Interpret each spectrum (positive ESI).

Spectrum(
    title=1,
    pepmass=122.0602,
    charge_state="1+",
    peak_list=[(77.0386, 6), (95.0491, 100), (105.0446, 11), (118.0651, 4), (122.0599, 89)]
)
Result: The ion is C7H8NO+. RT 162 s.
Peak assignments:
m/z 77.0386 C6H5+ (CH3NO lost)
m/z 95.0491 C6H7O+ (HCN lost)
m/z 122.0599 C7H8NO+ precursor

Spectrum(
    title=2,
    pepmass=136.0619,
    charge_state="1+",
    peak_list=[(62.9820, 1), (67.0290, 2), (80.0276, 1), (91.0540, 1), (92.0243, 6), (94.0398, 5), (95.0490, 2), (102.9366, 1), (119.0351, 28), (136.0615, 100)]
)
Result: The ion is C5H6N5+. Likely class: Imidazopyrimidines. RT 164 s.
Peak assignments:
m/z 67.0290 C3H3N2+ (C2H3N3 lost)
m/z 92.0243 C4H2N3+ (CH4N2 lost)
m/z 94.0398 C4H4N3+ (CH2N2 lost)
m/z 119.0351 C5H3N4+ (NH3 lost)
m/z 136.0615 C5H6N5+ precursor

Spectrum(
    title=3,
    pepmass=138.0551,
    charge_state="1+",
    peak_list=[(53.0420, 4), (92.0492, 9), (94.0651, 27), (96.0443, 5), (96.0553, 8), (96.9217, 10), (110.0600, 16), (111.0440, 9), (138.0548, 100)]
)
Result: The ion is C7H8NO2+. Likely class: Pyridines and derivatives. RT 164 s.
Peak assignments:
m/z 92.0492 C6H6N+ (CH2O2 lost)
m/z 94.0651 C6H8N+ (CO2 lost)
m/z 96.0443 C5H6NO+ (C2H2O lost)
m/z 110.0600 C6H8NO+ (CO lost)
m/z 111.0440 C6H7O2+ (HCN lost)
m/z 138.0548 C7H8NO2+ precursor

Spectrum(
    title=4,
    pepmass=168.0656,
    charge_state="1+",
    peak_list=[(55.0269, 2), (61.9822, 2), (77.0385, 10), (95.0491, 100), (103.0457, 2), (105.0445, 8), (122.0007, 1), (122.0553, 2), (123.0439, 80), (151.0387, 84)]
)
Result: The ion is C8H10NO3+. Likely class: Carboxylic acids and derivatives. RT 166 s.
Peak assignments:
m/z 77.0385 C6H5+ (C2H5NO3 lost)
m/z 95.0491 C6H7O+ (C2H3NO2 lost)
m/z 123.0439 C7H7O2+ (CH3NO lost)
m/z 151.0387 C8H7O3+ (NH3 lost)

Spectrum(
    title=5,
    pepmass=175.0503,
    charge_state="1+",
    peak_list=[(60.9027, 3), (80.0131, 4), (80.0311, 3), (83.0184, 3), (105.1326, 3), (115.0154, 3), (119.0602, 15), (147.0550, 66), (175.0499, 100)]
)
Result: The ion is C9H7N2O2+. RT 166 s.
Peak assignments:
m/z 80.0131 C4H2NO+ (C5H5NO lost)
m/z 119.0602 C7H7N2+ (C2O2 lost)
m/z 147.0550 C8H7N2O+ (CO lost)
m/z 175.0499 C9H7N2O2+ precursor

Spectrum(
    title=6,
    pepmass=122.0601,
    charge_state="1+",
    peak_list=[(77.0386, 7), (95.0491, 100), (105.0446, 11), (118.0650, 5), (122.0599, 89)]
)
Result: The ion is C7H8NO+. RT 167 s.
Peak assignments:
m/z 77.0386 C6H5+ (CH3NO lost)
m/z 95.0491 C6H7O+ (HCN lost)
m/z 122.0599 C7H8NO+ precursor

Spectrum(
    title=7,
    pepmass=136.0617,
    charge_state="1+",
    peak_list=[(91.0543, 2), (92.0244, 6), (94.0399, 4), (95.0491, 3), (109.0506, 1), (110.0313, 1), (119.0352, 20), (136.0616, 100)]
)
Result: The ion is C5H6N5+. Likely class: Imidazopyrimidines. RT 169 s.
Peak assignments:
m/z 92.0244 C4H2N3+ (CH4N2 lost)
m/z 94.0399 C4H4N3+ (CH2N2 lost)
m/z 109.0506 C4H5N4+ (HCN lost)
m/z 119.0352 C5H3N4+ (NH3 lost)
m/z 136.0616 C5H6N5+ precursor

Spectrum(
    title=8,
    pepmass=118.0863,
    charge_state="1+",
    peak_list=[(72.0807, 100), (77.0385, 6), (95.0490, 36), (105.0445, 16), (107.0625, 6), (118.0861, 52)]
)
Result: The ion is C5H12NO2+. Likely class: Carboxylic acids and derivatives. RT 169 s.
Peak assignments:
m/z 72.0807 C4H10N+ (CH2O2 lost)
m/z 118.0861 C5H12NO2+ precursor

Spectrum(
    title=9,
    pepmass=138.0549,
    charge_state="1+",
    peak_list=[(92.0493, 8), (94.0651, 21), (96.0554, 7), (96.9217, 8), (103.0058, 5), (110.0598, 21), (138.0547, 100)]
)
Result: The ion is C7H8NO2+. Likely class: Pyridines and derivatives. RT 169 s.
Peak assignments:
m/z 92.0493 C6H6N+ (CH2O2 lost)
m/z 94.0651 C6H8N+ (CO2 lost)
m/z 110.0598 C6H8NO+ (CO lost)
m/z 138.0547 C7H8NO2+ precursor

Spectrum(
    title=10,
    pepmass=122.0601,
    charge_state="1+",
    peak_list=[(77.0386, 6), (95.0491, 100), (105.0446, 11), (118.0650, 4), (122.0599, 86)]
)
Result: The ion is C7H8NO+. RT 172 s.
Peak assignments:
m/z 77.0386 C6H5+ (CH3NO lost)
m/z 95.0491 C6H7O+ (HCN lost)
m/z 122.0599 C7H8NO+ precursor

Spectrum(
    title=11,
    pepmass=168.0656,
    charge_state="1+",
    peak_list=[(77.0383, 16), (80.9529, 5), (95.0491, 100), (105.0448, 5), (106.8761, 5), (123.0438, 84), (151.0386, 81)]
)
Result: The ion is C8H10NO3+. Likely class: Carboxylic acids and derivatives. RT 177 s.
Peak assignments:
m/z 77.0383 C6H5+ (C2H5NO3 lost)
m/z 95.0491 C6H7O+ (C2H3NO2 lost)
m/z 123.0438 C7H7O2+ (CH3NO lost)
m/z 151.0386 C8H7O3+ (NH3 lost)

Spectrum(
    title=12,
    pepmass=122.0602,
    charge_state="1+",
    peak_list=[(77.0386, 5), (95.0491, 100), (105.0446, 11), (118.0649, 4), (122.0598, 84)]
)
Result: The ion is C7H8NO+. RT 177 s.
Peak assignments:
m/z 77.0386 C6H5+ (CH3NO lost)
m/z 95.0491 C6H7O+ (HCN lost)
m/z 122.0598 C7H8NO+ precursor

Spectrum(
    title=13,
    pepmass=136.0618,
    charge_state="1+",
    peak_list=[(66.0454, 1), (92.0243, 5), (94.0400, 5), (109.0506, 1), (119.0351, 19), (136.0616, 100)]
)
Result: The ion is C5H6N5+. RT 179 s.
Peak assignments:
m/z 92.0243 C4H2N3+ (CH4N2 lost)
m/z 94.0400 C4H4N3+ (CH2N2 lost)
m/z 109.0506 C4H5N4+ (HCN lost)
m/z 119.0351 C5H3N4+ (NH3 lost)
m/z 136.0616 C5H6N5+ precursor

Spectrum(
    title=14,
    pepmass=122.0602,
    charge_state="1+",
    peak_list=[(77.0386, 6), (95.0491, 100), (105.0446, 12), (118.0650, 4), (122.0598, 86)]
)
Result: The ion is C7H8NO+. RT 183 s.
Peak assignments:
m/z 77.0386 C6H5+ (CH3NO lost)
m/z 95.0491 C6H7O+ (HCN lost)
m/z 122.0598 C7H8NO+ precursor

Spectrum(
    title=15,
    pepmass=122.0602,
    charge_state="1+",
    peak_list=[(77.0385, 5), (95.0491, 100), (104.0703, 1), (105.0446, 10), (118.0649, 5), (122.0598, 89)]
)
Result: The ion is C7H8NO+. RT 188 s.
Peak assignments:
m/z 77.0385 C6H5+ (CH3NO lost)
m/z 95.0491 C6H7O+ (HCN lost)
m/z 122.0598 C7H8NO+ precursor

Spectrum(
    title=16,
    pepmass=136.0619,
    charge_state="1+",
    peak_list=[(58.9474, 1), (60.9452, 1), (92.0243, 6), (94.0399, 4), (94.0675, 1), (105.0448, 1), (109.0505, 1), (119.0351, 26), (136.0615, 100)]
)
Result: The ion is C5H6N5+. Likely class: Imidazopyrimidines. RT 188 s.
Peak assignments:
m/z 92.0243 C4H2N3+ (CH4N2 lost)
m/z 94.0399 C4H4N3+ (CH2N2 lost)
m/z 109.0505 C4H5N4+ (HCN lost)
m/z 119.0351 C5H3N4+ (NH3 lost)
m/z 136.0615 C5H6N5+ precursor

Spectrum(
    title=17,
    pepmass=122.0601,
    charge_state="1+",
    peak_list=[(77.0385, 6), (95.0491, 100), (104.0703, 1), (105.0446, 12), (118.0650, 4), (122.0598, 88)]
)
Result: The ion is C7H8NO+. RT 193 s.
Peak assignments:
m/z 77.0385 C6H5+ (CH3NO lost)
m/z 95.0491 C6H7O+ (HCN lost)
m/z 122.0598 C7H8NO+ precursor

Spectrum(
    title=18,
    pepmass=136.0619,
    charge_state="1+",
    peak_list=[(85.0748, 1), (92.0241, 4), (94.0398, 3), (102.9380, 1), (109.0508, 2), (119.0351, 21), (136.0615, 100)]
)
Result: The ion is C5H6N5+. Likely class: Imidazopyrimidines. RT 195 s.
Peak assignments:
m/z 92.0241 C4H2N3+ (CH4N2 lost)
m/z 94.0398 C4H4N3+ (CH2N2 lost)
m/z 109.0508 C4H5N4+ (HCN lost)
m/z 119.0351 C5H3N4+ (NH3 lost)
m/z 136.0615 C5H6N5+ precursor

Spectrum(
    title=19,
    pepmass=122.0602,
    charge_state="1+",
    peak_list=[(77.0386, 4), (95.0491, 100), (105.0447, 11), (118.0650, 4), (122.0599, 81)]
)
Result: The ion is C7H8NO+. RT 198 s.
Peak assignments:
m/z 77.0386 C6H5+ (CH3NO lost)
m/z 95.0491 C6H7O+ (HCN lost)
m/z 122.0599 C7H8NO+ precursor

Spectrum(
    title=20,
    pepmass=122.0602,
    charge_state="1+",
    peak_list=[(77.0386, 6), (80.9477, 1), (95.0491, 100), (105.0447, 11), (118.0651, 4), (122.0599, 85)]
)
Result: The ion is C7H8NO+. RT 203 s.
Peak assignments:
m/z 77.0386 C6H5+ (CH3NO lost)
m/z 95.0491 C6H7O+ (HCN lost)
m/z 122.0599 C7H8NO+ precursor

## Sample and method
Acquired on: Thermo Fusion
Material: metabolite standards
Run type: standard
Method: positive ion mode
Project: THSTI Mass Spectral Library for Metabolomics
